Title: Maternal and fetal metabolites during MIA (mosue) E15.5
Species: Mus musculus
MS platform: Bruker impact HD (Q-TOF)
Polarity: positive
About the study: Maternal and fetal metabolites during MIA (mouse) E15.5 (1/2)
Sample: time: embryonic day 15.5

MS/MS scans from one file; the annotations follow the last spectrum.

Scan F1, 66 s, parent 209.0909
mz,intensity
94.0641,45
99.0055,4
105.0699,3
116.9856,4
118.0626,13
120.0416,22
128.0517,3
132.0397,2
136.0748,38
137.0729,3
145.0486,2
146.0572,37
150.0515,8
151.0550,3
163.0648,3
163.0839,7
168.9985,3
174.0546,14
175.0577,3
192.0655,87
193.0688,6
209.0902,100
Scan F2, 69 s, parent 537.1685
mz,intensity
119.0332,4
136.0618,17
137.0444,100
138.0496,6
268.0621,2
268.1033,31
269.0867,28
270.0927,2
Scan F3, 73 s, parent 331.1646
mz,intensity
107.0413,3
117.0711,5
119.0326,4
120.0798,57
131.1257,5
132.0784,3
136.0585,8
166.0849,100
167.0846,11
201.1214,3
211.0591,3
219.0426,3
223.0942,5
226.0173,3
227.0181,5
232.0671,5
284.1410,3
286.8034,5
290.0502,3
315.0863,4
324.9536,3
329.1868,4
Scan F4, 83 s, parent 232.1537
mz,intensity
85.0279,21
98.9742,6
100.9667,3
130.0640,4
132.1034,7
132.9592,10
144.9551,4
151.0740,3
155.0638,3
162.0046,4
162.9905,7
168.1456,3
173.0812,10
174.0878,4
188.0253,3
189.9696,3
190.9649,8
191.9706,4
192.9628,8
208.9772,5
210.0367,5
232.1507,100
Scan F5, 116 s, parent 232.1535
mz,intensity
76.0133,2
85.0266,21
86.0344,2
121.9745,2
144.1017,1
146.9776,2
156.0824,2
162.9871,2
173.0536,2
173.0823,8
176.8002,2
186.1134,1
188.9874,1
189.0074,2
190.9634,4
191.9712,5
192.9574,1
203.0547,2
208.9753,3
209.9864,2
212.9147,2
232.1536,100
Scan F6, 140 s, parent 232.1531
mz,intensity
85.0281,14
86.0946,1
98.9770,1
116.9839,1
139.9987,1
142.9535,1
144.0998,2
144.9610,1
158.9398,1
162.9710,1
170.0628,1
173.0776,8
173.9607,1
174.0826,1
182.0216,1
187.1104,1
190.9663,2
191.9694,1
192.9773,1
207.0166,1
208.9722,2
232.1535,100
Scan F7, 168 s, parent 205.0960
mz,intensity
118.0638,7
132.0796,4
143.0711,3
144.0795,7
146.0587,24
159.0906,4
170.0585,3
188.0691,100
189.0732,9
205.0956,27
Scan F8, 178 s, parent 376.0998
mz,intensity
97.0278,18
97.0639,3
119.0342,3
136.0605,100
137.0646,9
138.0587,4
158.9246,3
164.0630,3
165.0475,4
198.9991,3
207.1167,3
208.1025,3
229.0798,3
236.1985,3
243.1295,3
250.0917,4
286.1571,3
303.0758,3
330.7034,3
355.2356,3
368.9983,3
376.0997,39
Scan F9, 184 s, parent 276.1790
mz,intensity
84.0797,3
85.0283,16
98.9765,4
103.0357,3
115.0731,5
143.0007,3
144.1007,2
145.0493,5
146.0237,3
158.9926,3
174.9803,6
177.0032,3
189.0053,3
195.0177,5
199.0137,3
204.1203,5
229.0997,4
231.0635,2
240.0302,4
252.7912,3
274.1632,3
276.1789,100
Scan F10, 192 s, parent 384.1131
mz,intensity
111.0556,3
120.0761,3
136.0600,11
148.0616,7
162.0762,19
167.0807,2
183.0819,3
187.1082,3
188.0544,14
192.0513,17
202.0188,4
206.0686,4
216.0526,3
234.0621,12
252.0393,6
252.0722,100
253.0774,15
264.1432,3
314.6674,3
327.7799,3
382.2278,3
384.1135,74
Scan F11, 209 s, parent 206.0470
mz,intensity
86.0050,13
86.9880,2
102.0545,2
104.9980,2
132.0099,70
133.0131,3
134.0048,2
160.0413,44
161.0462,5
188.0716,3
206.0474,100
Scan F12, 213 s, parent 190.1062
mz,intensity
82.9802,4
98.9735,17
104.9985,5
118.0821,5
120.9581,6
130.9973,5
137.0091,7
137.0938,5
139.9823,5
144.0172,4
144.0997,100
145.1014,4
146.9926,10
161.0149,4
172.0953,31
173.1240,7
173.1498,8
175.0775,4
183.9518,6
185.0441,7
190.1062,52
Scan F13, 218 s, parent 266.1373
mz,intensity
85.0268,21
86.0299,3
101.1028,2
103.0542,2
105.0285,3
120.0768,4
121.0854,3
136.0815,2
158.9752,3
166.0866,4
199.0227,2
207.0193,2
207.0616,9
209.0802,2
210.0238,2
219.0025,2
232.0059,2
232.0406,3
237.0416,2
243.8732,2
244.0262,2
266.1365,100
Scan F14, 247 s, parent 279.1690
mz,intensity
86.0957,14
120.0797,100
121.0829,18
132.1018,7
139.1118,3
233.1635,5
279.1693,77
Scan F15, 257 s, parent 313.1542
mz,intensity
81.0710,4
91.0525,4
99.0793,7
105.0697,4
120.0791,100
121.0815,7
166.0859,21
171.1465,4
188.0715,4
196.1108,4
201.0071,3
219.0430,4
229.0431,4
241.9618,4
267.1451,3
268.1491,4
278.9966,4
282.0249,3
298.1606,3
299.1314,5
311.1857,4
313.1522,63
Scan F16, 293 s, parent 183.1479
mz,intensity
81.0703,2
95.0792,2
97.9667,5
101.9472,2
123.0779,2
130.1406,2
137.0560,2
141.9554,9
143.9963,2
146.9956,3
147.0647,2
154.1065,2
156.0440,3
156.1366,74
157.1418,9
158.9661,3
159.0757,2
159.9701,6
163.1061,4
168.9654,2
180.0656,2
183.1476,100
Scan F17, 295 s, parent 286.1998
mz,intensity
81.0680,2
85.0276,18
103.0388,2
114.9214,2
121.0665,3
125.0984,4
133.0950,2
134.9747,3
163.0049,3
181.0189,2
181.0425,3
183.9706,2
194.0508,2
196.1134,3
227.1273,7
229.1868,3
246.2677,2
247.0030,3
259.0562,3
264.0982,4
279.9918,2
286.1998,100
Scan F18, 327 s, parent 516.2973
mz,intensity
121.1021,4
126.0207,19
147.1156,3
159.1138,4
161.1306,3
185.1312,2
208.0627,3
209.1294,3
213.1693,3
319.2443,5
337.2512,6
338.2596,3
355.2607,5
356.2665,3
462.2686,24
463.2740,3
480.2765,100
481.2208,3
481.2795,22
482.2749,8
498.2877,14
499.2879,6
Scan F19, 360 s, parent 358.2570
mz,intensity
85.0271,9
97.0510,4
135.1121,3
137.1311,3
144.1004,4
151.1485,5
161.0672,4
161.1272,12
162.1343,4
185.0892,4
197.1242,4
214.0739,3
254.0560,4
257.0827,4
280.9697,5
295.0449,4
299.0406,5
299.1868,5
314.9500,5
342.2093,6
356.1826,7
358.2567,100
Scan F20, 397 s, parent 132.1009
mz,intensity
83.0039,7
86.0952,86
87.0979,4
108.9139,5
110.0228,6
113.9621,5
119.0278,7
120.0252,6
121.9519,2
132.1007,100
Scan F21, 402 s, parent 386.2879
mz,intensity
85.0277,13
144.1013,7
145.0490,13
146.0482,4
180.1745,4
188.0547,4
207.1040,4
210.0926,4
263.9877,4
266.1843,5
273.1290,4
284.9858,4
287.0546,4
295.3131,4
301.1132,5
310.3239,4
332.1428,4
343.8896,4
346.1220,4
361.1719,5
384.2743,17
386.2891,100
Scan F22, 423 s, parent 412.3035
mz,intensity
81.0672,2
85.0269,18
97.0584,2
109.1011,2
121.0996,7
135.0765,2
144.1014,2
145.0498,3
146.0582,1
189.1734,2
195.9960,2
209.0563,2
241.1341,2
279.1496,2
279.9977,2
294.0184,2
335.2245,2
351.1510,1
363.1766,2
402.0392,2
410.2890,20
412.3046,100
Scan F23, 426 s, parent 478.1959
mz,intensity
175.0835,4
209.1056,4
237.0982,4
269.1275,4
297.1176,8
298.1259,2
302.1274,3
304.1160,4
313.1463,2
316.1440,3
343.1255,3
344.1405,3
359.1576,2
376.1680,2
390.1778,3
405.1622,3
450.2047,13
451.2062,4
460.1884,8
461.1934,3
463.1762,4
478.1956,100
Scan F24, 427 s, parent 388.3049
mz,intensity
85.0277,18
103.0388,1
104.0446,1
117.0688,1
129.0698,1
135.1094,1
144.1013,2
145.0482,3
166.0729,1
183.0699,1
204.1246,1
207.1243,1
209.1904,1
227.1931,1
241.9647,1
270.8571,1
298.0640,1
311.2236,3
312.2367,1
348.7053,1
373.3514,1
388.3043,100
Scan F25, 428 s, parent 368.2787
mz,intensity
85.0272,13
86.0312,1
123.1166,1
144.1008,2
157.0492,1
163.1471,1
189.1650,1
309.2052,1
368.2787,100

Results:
F1 (209.0909): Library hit: Kynurenine; C10H12N2O3; [M+H]+; c1cccc(C(=O)CC(N)C(=O)O)c1N.
F2 (537.1685): The ion is C20H25N8O10+. Likely class: Purine nucleosides. Estimated probability 0.91.
Possible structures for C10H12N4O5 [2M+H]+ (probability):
- Inosine, O=c1nc[nH]c2c1ncn2C1OC(CO)C(O)C1O (0.30)
- other (0.70)
F3 (331.1646): The ion is C18H23N2O4+.
F4 (232.1537): [M+H]+ of CAR 4:0, C11H21NO4 (rule-based lipid annotation).
F5 (232.1535): The ion is C11H22NO4+.
F6 (232.1531): CAR 4:0, C11H21NO4, [M+H]+; acylcarnitine by its class-specific fragments.
F7 (205.0960): Neutral formula C11H12N2O2 ([M+H]+); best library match Tryptophan, SMILES c1ccc2[nH]cc(CC(N)C(=O)O)c2c1. Alternative with the same formula: O=C(O)CNCc1c[nH]c2ccccc12.
F8 (376.0998): Likely formula C12H18N5O7P ([M+H]+, ion C12H19N5O7P+).
Possible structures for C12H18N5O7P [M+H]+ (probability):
- CCOP(=O)(O)OCC1OC(n2cnc3c(N)ncnc32)C(O)C1O (0.26)
- other (0.74)
F9 (276.1790): Fragments are those of a acylcarnitine. Mass fits CAR 6:0;O, C13H25NO5, as [M+H]+.
F10 (384.1131): Level 3: C14H17N5O8 | [M+H]+ | S-N6-succinyladenosine or isomer | O=C(O)CC(Nc1ncnc2c1ncn2C1OC(CO)C(O)C1O)C(=O)O
F11 (206.0470): Likely formula C7H11NO4S ([M+H]+, ion C7H12NO4S+).
Possible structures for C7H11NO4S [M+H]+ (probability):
- 2-ethoxycarbonyl-1,3-thiazolidine-4-carboxylic acid, CCOC(=O)C1NC(C(=O)O)CS1 (0.18)
- CC(C(=O)O)C1NC(C(=O)O)CS1 (in silico) (0.09)
- other (0.73)
F12 (190.1062): The ion is C8H16NO4+.
F13 (266.1373): The ion is C14H20NO4+. Estimated probability 0.97.
F14 (279.1690): Level 2: H-Phe-Leu-OH | C15H22N2O3 | [M+H]+ | CC(C)CC(NC(=O)C(N)Cc1ccccc1)C(=O)O Ambiguous: Phenylalanylisoleucine (CCC(C)C(NC(=O)C(N)Cc1ccccc1)C(=O)O) fits too.
F15 (313.1542): Likely formula C18H20N2O3 ([M+H]+, ion C18H21N2O3+). Estimated probability 1.00.
Possible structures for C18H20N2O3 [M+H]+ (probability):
- Phe-Phe, NC(Cc1ccccc1)C(=O)NC(Cc1ccccc1)C(=O)O (0.35)
- Cc1ccc(NC(=O)NC(Cc2ccccc2)C(=O)O)cc1C (0.05)
- other (0.60)
F16 (183.1479): Not annotated.
F17 (286.1998): Lipid: CAR 8:1 (C15H27NO4, [M+H]+).
F18 (516.2973): Level 3: C26H45NO7S | [M+H]+ | taurohyocholic acid or isomer | CC(CCC(=O)NCCS(=O)(=O)O)C1CCC2C3C(O)C(O)C4CC(O)CCC4(C)C3CCC12C
F19 (358.2570): Lipid: CAR 12:1;O (C19H35NO5, [M+H]+).
F20 (132.1009): Likely formula C6H13NO2 ([M+H]+, ion C6H14NO2+).
Possible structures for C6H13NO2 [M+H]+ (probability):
- Leucine, CC(C)CC(N)C(=O)O (0.25)
- Isoleucine, CCC(C)C(N)C(=O)O (0.07)
- other (0.68)
F21 (386.2879): Fragments are those of a acylcarnitine. Mass fits CAR 14:1;O, C21H39NO5, as [M+H]+.
F22 (412.3035): Fragments are those of a acylcarnitine. Mass fits CAR 16:2;O, C23H41NO5, as [M+H]+.
F23 (478.1959): Ion C24H25FN7O3+; neutral C24H24FN7O3, RDBE 16; structure open.
F24 (388.3049): Level 3: CAR 14:0;O | C21H41NO5 | [M+H]+.
F25 (368.2787): Level 3: CAR 14:2 | C21H37NO4 | [M+H]+.
